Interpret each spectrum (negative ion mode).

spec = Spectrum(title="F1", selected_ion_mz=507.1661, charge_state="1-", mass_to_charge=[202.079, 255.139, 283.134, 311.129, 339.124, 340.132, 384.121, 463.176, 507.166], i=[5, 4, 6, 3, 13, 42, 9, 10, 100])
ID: Assigned ions: 463.176 C27H27O7-, 339.124 C20H19O5-. C28H27O9-; most likely C28H28O9 as [M-H]-. No structure assigned.

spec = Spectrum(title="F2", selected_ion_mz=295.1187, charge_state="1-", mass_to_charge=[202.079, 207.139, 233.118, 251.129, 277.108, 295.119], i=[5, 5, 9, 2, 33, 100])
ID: C15H19O6-; most likely C15H20O6 as [M-H]-. No structure assigned.
Possible structures for C15H20O6 [M-H]- (probability): 3,5-bis(carboxymethyl)adamantane-1-carboxylic acid, O=C(O)CC12CC3CC(CC(=O)O)(C1)CC(C(=O)O)(C3)C2: 0.10 | 5-(carboxymethyl)-7-methyladamantane-1,3-dicarboxylic acid, CC12CC3(CC(=O)O)CC(C(=O)O)(C1)CC(C(=O)O)(C2)C3: 0.04 | O=C(O)CCCCCCCc1cc(O)cc(O)c1C(=O)O (in silico): 0.03 | something else: 0.83

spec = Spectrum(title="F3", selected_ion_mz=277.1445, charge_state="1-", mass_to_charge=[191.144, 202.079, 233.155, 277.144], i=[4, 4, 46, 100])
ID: Main product ions: 233.155 C15H21O2-, 191.144 C13H19O-. C16H21O4-; most likely C16H22O4 as [M-H]-. No structure assigned.
Possible structures for C16H22O4 [M-H]- (probability): 3-heptyl-6,8-dihydroxy-3,4-dihydroisochromen-1-one, CCCCCCCC1Cc2cc(O)cc(O)c2C(=O)O1: 0.10 | O=C1CCCCCCCCCCc2cc(O)c1c(=O)o2: 0.07 | something else: 0.83

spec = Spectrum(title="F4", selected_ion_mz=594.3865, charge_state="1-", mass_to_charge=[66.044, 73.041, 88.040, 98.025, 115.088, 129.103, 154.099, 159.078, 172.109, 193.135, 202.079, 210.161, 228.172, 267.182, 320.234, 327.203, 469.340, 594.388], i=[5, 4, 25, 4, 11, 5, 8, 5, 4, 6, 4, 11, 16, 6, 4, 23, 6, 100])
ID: C30H52N5O7-; most likely C30H53N5O7 as [M-H]-. No structure assigned. Likely class: Peptidomimetics.
Possible structures for C30H53N5O7 [M-H]- (probability): emericellamide D, CCCCCCC(C)C1CC(=O)NCC(=O)NC(C(C)C)C(=O)NC(CC(C)C)C(=O)NC(C)C(=O)NC(C)C(=O)O1: 0.07 | CCCCCCCCC1CC(=O)NCC(=O)NC(C(C)C)C(=O)NC(CC(C)C)C(=O)NC(C)C(=O)NC(C)C(=O)O1 (in silico): 0.07 | emericellamide C, CCCCCCCC1OC(=O)C(C)NC(=O)C(C)NC(=O)C(CC(C)C)NC(=O)C(C(C)C)NC(=O)CNC(=O)C1C: 0.05 | something else: 0.81

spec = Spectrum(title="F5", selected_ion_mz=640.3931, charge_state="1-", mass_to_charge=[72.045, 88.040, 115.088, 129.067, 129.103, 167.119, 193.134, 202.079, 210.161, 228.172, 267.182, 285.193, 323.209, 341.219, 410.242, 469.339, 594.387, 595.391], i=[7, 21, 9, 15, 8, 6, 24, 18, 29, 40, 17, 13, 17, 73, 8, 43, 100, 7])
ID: Fragments: 594.387 C30H52N5O7-, 228.172 C11H22N3O2-, 210.161 C11H20N3O-, 193.134 C11H17N2O-, 129.067 C5H9N2O2-, 88.040 C3H6NO2-. Composition C31H54N5O9-; not identified further.

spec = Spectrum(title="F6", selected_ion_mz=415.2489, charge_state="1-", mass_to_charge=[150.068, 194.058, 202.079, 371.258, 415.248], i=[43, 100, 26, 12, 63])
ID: C25H35O5-; most likely C25H36O5 as [M-H]-. No structure assigned.
Possible structures for C25H36O5 [M-H]- (probability): CC(=CCC1(C)C(=O)C(C)=C(O)C(C(=O)O)=C1C)CCC=C(C)CCC1OC1(C)C: 0.21 | COC(=O)C1=C(C)C(C)(CC=C(C)CCC=C(C)CCC2OC2(C)C)C(=O)C=C1O: 0.04 | CC1=C2OC3(CC2(C)C(C)=C(C(=O)O)C1=O)C(C)CCC1C(C)(C)C(O)CCC13C: 0.03 | something else: 0.72

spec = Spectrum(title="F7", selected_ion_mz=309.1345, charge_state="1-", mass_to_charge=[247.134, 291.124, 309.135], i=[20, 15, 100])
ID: Peaks explained: 291.124 C16H19O5-, 247.134 C15H19O3-. C16H21O6-; most likely C16H22O6 as [M-H]-. No structure assigned.

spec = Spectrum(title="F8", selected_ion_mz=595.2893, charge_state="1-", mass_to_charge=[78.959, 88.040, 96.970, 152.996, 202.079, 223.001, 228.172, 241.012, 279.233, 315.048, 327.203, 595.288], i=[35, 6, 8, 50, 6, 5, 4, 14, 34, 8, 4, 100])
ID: Fragments are those of a lysophosphatidylinositol. Mass fits LPI 18:2, C27H49O12P, as [M-H]-.

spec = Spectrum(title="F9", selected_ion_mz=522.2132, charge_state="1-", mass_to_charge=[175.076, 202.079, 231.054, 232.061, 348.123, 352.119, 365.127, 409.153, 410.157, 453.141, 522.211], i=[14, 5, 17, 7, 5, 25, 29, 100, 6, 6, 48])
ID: C29H32NO8-; most likely C29H33NO8 as [M-H]-. No structure assigned.

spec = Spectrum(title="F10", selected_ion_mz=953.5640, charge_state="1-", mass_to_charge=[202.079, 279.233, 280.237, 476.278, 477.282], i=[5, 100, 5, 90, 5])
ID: Composition C46H87N2O14P2-; not identified further. Likely class: Glycerophospholipids. Another ion of the same compound would help confirm this.

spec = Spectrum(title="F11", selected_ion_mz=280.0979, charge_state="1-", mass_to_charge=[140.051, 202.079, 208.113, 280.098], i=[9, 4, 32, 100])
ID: Fragment formulas: 208.113 C15H14N-, 140.051 C10H6N-. C17H14NO3-; most likely C17H15NO3 as [M-H]-. No structure assigned.
Possible structures for C17H15NO3 [M-H]- (probability): CC(C)=C1C(=O)OC(=O)C1=Cc1cn(C)c2ccccc12: 0.08 | 3-(1,2-dimethylindol-3-yl)-4-prop-1-enylfuran-2,5-dione, CC=CC1=C(c2c(C)n(C)c3ccccc23)C(=O)OC1=O: 0.05 | something else: 0.87

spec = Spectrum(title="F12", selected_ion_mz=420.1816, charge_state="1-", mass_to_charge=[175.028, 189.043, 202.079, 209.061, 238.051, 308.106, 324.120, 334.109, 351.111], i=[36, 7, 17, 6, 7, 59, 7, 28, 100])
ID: C25H26NO5-; most likely C25H27NO5 as [M-H]-. No structure assigned.

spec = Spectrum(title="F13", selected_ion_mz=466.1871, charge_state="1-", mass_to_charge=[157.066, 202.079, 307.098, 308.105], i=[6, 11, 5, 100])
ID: Fragments: 307.098 C19H15O4-, 157.066 C11H9O-. Composition C26H28NO7-; not identified further. Likely class: Benzopyrans.

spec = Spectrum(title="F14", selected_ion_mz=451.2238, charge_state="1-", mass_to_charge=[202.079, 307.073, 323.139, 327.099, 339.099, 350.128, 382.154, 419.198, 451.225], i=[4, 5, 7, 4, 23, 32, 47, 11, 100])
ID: Fragment formulas: 419.198 C25H27N2O4-, 339.099 C18H15N2O5-. Level 4: C26H31N2O5-.

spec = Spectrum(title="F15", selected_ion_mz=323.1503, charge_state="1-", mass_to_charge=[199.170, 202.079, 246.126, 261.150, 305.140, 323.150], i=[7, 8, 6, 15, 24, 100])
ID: Fragment formulas: 305.140 C17H21O5-, 261.150 C16H21O3-. Composition C17H23O6-; not identified further.

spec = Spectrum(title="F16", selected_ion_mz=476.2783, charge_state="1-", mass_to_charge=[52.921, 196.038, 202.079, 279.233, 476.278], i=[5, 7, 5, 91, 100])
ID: LPE 18:2, C23H44NO7P, [M-H]-; lysophosphatidylethanolamine by its class-specific fragments. The chain is known only by its carbons and double bonds.

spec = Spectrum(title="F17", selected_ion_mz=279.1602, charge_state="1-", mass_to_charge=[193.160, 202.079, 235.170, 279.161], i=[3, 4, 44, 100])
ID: C16H23O4-; most likely C16H24O4 as [M-H]-. No structure assigned.
Possible structures for C16H24O4 [M-H]- (probability): 2,4-dihydroxy-6-nonylbenzoic acid, CCCCCCCCCc1cc(O)cc(O)c1C(=O)O (in silico): 0.15 | Cytosporone U, CCCCCCCCc1c(O)cc(O)cc1CC(=O)O: 0.03 | something else: 0.82

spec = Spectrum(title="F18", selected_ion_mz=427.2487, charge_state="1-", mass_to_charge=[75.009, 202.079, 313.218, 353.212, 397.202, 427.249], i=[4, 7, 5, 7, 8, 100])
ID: Composition C26H35O5-; not identified further.

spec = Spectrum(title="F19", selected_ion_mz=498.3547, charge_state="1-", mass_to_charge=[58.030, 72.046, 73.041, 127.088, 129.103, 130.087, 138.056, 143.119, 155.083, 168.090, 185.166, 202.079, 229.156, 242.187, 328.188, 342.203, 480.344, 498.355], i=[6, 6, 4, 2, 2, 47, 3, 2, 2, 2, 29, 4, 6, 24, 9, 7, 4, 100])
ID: Composition C26H48N3O6-; not identified further.

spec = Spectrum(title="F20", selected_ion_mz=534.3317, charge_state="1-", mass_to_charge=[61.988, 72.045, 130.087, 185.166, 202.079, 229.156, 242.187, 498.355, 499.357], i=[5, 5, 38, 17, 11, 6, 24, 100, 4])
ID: C26H49ClN3O6-; most likely C26H49N3O6 as [M+Cl]-. No structure assigned. Another ion of the same compound would help confirm this.

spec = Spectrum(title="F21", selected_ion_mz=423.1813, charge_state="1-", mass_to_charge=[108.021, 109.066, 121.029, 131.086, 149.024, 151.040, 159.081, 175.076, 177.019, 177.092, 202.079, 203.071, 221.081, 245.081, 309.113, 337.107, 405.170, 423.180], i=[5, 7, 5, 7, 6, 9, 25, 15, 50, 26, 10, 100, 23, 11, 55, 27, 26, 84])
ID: Assigned ions: 309.113 C19H17O4-, 203.071 C12H11O3-. C25H27O6-; most likely C25H28O6 as [M-H]-. No structure assigned.
Possible structures for C25H28O6 [M-H]- (probability): C=C(C)C1COc2c(C)cc(O)c(C(=O)c3c(O)ccc(CC=C(C)C)c3O)c2C1O: 0.24 | Arugosin C, CC(C)=CCc1ccc2c(c1O)C(=O)c1c(O)cc(C)c3c1C(O2)C(C(C)(C)O)CO3: 0.19 | arugosin A (hydroxy-aldehyde form), CC(C)=CCOc1c(C)cc(O)c(C(=O)c2c(O)ccc(CC=C(C)C)c2O)c1C=O: 0.05 | arugosin A (lactol form), CC(C)=CCOc1c(C)cc(O)c2c1C(O)Oc1ccc(CC=C(C)C)c(O)c1C2=O: 0.03 | something else: 0.49

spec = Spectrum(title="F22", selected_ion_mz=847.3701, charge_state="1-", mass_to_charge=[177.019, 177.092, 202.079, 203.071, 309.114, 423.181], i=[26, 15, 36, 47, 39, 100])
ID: Composition C50H55O12-; not identified further. Another ion of the same compound would help confirm this.

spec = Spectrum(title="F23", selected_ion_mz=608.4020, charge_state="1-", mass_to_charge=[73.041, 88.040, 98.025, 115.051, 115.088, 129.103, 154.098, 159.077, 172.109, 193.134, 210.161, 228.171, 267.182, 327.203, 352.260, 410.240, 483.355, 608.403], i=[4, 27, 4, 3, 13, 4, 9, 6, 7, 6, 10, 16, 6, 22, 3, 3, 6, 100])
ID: C31H54N5O7-; most likely C31H55N5O7 as [M-H]-. No structure assigned. Likely class: Peptidomimetics.
Possible structures for C31H55N5O7 [M-H]- (probability): CCCCCCCCCC1CC(O)=NCC(O)=NC(C(C)C)C(O)=NC(CC(C)C)C(O)=NC(C)C(O)=NC(C)C(=O)O1: 0.06 | CCCCCCCC(C)C1CC(=O)NCC(=O)NC(C(C)C)C(=O)NC(CC(C)C)C(=O)NC(C)C(=O)NC(C)C(=O)O1 (in silico): 0.04 | something else: 0.90

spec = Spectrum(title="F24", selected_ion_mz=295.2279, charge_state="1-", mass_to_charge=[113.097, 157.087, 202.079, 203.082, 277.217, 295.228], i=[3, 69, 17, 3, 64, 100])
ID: Fragments: 277.217 C18H29O2-, 157.087 C8H13O3-, 113.097 C7H13O-. Composition C18H31O3-; not identified further.

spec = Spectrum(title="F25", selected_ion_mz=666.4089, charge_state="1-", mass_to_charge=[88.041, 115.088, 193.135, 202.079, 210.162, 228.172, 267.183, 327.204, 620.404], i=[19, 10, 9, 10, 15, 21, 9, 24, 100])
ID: Composition C33H56N5O9-; not identified further.

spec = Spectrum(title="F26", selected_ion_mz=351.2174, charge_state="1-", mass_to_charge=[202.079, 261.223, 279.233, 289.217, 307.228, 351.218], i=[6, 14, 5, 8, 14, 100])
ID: Main product ions: 307.228 C19H31O3-, 289.217 C19H29O2-, 279.233 C18H31O2-, 261.223 C18H29O-. C20H31O5-; most likely C20H32O5 as [M-H]-. No structure assigned. Likely class: Prenol lipids.

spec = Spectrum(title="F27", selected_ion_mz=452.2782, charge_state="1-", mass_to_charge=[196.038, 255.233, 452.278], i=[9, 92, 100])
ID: Main product ions: 255.233 C16H31O2-, 196.038 C5H11NO5P-. Lipid: LPE 16:0 (C21H44NO7P, [M-H]-).

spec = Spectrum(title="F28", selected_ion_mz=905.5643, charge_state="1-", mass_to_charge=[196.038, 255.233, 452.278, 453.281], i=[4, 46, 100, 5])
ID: Peaks explained: 452.278 C21H43NO7P-, 255.233 C16H31O2-, 196.038 C5H11NO5P-. Composition C42H87N2O14P2-; not identified further. Likely class: Glycerophospholipids.

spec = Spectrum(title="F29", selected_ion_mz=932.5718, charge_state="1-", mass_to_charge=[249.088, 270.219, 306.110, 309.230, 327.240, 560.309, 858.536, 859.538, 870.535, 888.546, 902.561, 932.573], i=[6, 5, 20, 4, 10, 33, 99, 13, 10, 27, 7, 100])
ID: Assigned ions: 888.546 C45H74N7O11-, 858.536 C44H72N7O10-, 306.110 C14H16N3O5-. Composition C47H78N7O12-; not identified further.
